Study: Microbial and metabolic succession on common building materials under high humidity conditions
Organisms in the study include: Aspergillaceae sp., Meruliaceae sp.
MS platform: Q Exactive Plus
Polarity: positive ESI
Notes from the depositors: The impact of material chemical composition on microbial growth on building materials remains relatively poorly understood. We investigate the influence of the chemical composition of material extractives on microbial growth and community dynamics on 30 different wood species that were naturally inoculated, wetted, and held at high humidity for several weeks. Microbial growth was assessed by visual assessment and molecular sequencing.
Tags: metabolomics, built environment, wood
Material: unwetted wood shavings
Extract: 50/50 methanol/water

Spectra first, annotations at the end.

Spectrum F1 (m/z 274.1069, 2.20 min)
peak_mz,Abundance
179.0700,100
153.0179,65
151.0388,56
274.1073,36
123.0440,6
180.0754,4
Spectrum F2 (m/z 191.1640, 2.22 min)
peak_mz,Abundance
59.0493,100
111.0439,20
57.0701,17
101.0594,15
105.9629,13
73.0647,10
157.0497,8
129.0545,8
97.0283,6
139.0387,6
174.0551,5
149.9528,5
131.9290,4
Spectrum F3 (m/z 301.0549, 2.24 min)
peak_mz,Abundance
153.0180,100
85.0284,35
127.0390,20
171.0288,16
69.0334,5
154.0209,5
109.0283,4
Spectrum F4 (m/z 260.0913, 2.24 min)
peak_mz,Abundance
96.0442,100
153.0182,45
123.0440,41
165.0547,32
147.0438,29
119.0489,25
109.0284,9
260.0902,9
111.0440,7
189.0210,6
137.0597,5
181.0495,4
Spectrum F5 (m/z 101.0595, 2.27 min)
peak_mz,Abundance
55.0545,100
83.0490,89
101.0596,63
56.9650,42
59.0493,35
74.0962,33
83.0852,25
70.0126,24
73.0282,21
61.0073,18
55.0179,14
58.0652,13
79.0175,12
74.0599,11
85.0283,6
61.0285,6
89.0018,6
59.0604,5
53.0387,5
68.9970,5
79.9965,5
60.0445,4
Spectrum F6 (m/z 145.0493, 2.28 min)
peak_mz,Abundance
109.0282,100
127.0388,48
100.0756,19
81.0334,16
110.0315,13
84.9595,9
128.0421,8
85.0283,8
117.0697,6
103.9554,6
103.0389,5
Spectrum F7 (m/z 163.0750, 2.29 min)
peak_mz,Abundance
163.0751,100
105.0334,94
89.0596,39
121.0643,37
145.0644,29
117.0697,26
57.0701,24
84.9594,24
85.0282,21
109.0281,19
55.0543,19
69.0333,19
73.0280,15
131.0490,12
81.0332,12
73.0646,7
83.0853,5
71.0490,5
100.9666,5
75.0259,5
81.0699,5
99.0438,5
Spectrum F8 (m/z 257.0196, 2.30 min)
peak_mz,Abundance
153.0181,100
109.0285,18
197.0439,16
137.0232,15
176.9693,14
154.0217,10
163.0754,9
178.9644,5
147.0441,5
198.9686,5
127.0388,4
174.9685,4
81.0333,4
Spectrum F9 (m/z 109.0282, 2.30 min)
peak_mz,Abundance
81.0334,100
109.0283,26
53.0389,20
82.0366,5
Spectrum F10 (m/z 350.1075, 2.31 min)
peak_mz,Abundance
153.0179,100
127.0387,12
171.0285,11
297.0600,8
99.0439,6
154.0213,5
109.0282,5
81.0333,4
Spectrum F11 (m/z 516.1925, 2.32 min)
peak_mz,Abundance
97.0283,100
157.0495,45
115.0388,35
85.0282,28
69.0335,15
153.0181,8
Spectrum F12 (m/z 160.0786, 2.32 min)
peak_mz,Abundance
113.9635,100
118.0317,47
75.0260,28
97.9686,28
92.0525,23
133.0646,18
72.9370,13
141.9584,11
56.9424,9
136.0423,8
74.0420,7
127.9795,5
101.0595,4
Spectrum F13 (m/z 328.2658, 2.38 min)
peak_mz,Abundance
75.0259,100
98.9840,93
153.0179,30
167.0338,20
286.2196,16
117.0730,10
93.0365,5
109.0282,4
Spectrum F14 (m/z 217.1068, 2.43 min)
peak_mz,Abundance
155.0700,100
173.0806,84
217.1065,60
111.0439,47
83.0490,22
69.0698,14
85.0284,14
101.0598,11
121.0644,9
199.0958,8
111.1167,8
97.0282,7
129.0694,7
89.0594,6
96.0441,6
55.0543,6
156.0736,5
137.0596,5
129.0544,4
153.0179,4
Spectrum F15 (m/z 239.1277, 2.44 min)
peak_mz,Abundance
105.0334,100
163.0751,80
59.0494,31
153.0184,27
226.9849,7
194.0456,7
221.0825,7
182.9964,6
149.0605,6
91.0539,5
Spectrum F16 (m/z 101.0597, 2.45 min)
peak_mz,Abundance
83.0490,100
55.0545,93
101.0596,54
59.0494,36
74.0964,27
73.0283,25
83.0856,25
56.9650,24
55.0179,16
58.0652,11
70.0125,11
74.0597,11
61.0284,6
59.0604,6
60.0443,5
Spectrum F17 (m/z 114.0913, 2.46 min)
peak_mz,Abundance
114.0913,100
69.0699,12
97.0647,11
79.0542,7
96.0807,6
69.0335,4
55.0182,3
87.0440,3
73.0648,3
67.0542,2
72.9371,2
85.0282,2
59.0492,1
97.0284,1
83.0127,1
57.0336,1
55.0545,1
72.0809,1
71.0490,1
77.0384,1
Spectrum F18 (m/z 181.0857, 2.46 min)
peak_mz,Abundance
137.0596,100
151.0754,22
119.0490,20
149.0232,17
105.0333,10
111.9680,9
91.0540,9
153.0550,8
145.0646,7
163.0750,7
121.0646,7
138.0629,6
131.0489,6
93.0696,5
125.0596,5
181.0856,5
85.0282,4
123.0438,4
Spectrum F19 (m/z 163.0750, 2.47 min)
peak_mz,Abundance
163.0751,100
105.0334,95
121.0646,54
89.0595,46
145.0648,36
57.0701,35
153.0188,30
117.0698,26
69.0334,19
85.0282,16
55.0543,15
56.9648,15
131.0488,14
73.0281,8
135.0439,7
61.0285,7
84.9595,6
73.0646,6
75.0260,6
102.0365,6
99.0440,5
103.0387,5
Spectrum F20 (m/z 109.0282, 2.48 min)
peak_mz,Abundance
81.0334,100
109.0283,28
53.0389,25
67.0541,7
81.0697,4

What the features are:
F1 (274.1069): Best ion formula, uncertain: C15H16NO4+.
Peak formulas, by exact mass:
- 123.0440 = C7H7O2+
- 151.0388 = C8H7O3+
- 153.0179 = C7H5O4+
- 179.0700 = C10H11O3+ loss of C5H5NO
- 274.1073 = precursor
F2 (191.1640): Ion C10H23O3+, likely [M+H]+ of C10H22O3; structure open. Class: Organooxygen compounds.
Structure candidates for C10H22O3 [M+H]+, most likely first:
- 1-(1-butoxypropan-2-yloxy)propan-2-ol, CCCCOCC(C)OCC(C)O 0.07
- 3-(3-butoxypropoxy)propan-1-ol, CCCCOCCCOCCCO (in silico) 0.07
- none of these 0.86
Peak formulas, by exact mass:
- 57.0701 = C4H9+
- 59.0493 = C3H7O+
- 73.0647 = C4H9O+
- 101.0594 = C5H9O2+ loss of C5H14O
F3 (301.0549): Best ion formula, uncertain: C12H13O9+.
Peak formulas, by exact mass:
- 69.0334 = C4H5O+
- 85.0284 = C4H5O2+
- 109.0283 = C6H5O2+
- 127.0390 = C6H7O3+
- 153.0180 = C7H5O4+
- 171.0288 = C7H7O5+
F4 (260.0913): Ion C14H14NO4+, likely [M]+ of C14H14NO4; structure open.
Structure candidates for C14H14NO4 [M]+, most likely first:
- O=C(O)C(Cc1ccc(O)cc1)[n+]1cccc(O)c1 (in silico) 0.21
- none of these 0.79
Peak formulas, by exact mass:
- 96.0442 = C5H6NO+
- 109.0284 = C6H5O2+
- 111.0440 = C6H7O2+
- 119.0489 = C8H7O+
- 123.0440 = C7H7O2+
- 137.0597 = C8H9O2+
- 147.0438 = C9H7O2+
- 153.0182 = C7H5O4+
- 165.0547 = C9H9O3+ loss of C5H5NO
- 181.0495 = C9H9O4+ loss of C5H5N
- 260.0902 = precursor
F5 (101.0595): The ion is C5H9O2+. May be an in-source fragment.
Peak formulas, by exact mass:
- 53.0387 = C4H5+ loss of CH4O2
- 55.0179 = C3H3O+ loss of C2H6O
- 55.0545 = C4H7+ loss of CH2O2
- 59.0493 = C3H7O+ loss of C2H2O
- 61.0285 = C2H5O2+ loss of C3H4
- 73.0282 = C3H5O2+ loss of C2H4
- 83.0490 = C5H7O+ loss of H2O
- 85.0283 = C4H5O2+ loss of CH4
- 101.0596 = precursor
F6 (145.0493): The ion is C6H9O4+.
Peak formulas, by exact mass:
- 81.0334 = C5H5O+ loss of CH2O2 + H2O
- 85.0283 = C4H5O2+ loss of C2H4O2
- 103.0389 = C4H7O3+ loss of C2H2O
- 109.0282 = C6H5O2+ loss of 2 H2O
- 127.0388 = C6H7O3+ loss of H2O
F7 (163.0750): The ion is C10H11O2+. May be an in-source fragment.
Peak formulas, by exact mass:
- 55.0543 = C4H7+
- 69.0333 = C4H5O+ loss of C6H6O
- 71.0490 = C4H7O+ loss of C6H4O
- 73.0280 = C3H5O2+ loss of C7H6
- 81.0332 = C5H5O+ loss of C5H6O
- 81.0699 = C6H9+ loss of C4H2O2
- 85.0282 = C4H5O2+ loss of C6H6
- 99.0438 = C5H7O2+ loss of C5H4
- 105.0334 = C7H5O+ loss of C3H6O
- 109.0281 = C6H5O2+ loss of C4H6
- 117.0697 = C9H9+ loss of CH2O2
- 121.0643 = C8H9O+ loss of C2H2O
- 131.0490 = C9H7O+ loss of CH4O
- 145.0644 = C10H9O+ loss of H2O
- 163.0751 = precursor
F8 (257.0196): Unassigned.
F9 (109.0282): The ion is C6H5O2+.
Peak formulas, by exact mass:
- 53.0389 = C4H5+ loss of C2O2
- 81.0334 = C5H5O+ loss of CO
- 109.0283 = precursor
F10 (350.1075): The ion is C13H20NO10+. Class: Benzene and substituted derivatives.
Peak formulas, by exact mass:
- 81.0333 = C5H5O+
- 99.0439 = C5H7O2+
- 109.0282 = C6H5O2+
- 127.0387 = C6H7O3+
- 153.0179 = C7H5O4+
- 171.0285 = C7H7O5+
- 297.0600 = C13H13O8+ loss of 2 H2O + NH3
F11 (516.1925): Ion C19H34NO15+, likely [M+NH4]+ of C19H30O15; structure open.
Peak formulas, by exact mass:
- 69.0335 = C4H5O+
- 85.0282 = C4H5O2+
- 97.0283 = C5H5O2+
- 115.0388 = C5H7O3+
- 153.0181 = C7H5O4+
- 157.0495 = C7H9O4+
F12 (160.0786): Unknown.
F13 (328.2658): No confident match or formula.
F14 (217.1068): The ion is C10H17O5+.
Peak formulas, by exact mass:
- 55.0543 = C4H7+
- 69.0698 = C5H9+
- 83.0490 = C5H7O+
- 85.0284 = C4H5O2+
- 89.0594 = C4H9O2+
- 97.0282 = C5H5O2+
- 101.0598 = C5H9O2+
- 111.0439 = C6H7O2+
- 111.1167 = C8H15+
- 121.0644 = C8H9O+ loss of C2H8O4
- 129.0544 = C6H9O3+ loss of C4H8O2
- 137.0596 = C8H9O2+ loss of C2H8O3
- 155.0700 = C8H11O3+ loss of C2H6O2
- 173.0806 = C8H13O4+ loss of C2H4O
- 199.0958 = C10H15O4+ loss of H2O
- 217.1065 = precursor
F15 (239.1277): Ion C13H19O4+, likely [M+H]+ of C13H18O4; structure open.
Structure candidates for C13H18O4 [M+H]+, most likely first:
- 2-[2-(2-methoxyethoxy)ethoxy]-1-phenylethanone, COCCOCCOCC(=O)c1ccccc1 0.14
- 1-(2-hydroxypropoxy)propan-2-yl benzoate, CC(O)COCC(C)OC(=O)c1ccccc1 0.09
- none of these 0.77
Peak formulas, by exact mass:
- 59.0494 = C3H7O+
- 91.0539 = C7H7+
- 105.0334 = C7H5O+
- 149.0605 = C9H9O2+ loss of C4H10O2
- 153.0184 = C7H5O4+ loss of C6H14
- 163.0751 = C10H11O2+ loss of C3H8O2
F16 (101.0597): The ion is C5H9O2+. May be an in-source fragment.
Peak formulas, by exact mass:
- 55.0179 = C3H3O+ loss of C2H6O
- 55.0545 = C4H7+ loss of CH2O2
- 59.0494 = C3H7O+ loss of C2H2O
- 61.0284 = C2H5O2+ loss of C3H4
- 73.0283 = C3H5O2+ loss of C2H4
- 83.0490 = C5H7O+ loss of H2O
- 101.0596 = precursor
F17 (114.0913): The ion is C6H12NO+.
Peak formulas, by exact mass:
- 55.0182 = C3H3O+ loss of C3H9N
- 55.0545 = C4H7+ loss of C2H5NO
- 57.0336 = C3H5O+ loss of C3H7N
- 59.0492 = C3H7O+ loss of C3H5N
- 67.0542 = C5H7+ loss of CH5NO
- 69.0335 = C4H5O+ loss of C2H7N
- 69.0699 = C5H9+ loss of CH3NO
- 71.0490 = C4H7O+ loss of C2H5N
- 72.0809 = C4H10N+ loss of C2H2O
- 73.0648 = C4H9O+ loss of C2H3N
- 79.0542 = C6H7+ loss of H2O + NH3
- 96.0807 = C6H10N+ loss of H2O
- 97.0647 = C6H9O+ loss of NH3
- 114.0913 = precursor
F18 (181.0857): The ion is C10H13O3+.
Structure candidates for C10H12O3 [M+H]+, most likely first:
- Coniferyl alcohol, COc1cc(C=CCO)ccc1O 0.11
- none of these 0.89
Peak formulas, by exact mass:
- 85.0282 = C4H5O2+ loss of C6H8O
- 91.0540 = C7H7+ loss of C3H6O3
- 93.0696 = C7H9+ loss of C3H4O3
- 105.0333 = C7H5O+ loss of C3H8O2
- 119.0490 = C8H7O+ loss of C2H6O2
- 121.0646 = C8H9O+ loss of C2H4O2
- 123.0438 = C7H7O2+ loss of C3H6O
- 125.0596 = C7H9O2+ loss of C3H4O
- 131.0489 = C9H7O+ loss of CH6O2
- 137.0596 = C8H9O2+ loss of C2H4O
- 145.0646 = C10H9O+ loss of 2 H2O
- 151.0754 = C9H11O2+ loss of CH2O
- 153.0550 = C8H9O3+ loss of C2H4
- 163.0750 = C10H11O2+ loss of H2O
- 181.0856 = precursor
F19 (163.0750): The ion is C10H11O2+. May be an in-source fragment.
Peak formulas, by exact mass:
- 55.0543 = C4H7+
- 61.0285 = C2H5O2+
- 69.0334 = C4H5O+ loss of C6H6O
- 73.0281 = C3H5O2+ loss of C7H6
- 85.0282 = C4H5O2+ loss of C6H6
- 99.0440 = C5H7O2+ loss of C5H4
- 105.0334 = C7H5O+ loss of C3H6O
- 117.0698 = C9H9+ loss of CH2O2
- 121.0646 = C8H9O+ loss of C2H2O
- 131.0488 = C9H7O+ loss of CH4O
- 135.0439 = C8H7O2+ loss of C2H4
- 145.0648 = C10H9O+ loss of H2O
- 163.0751 = precursor
F20 (109.0282): The ion is C6H5O2+. May be an in-source fragment.
Peak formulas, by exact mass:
- 53.0389 = C4H5+ loss of C2O2
- 81.0334 = C5H5O+ loss of CO
- 109.0283 = precursor
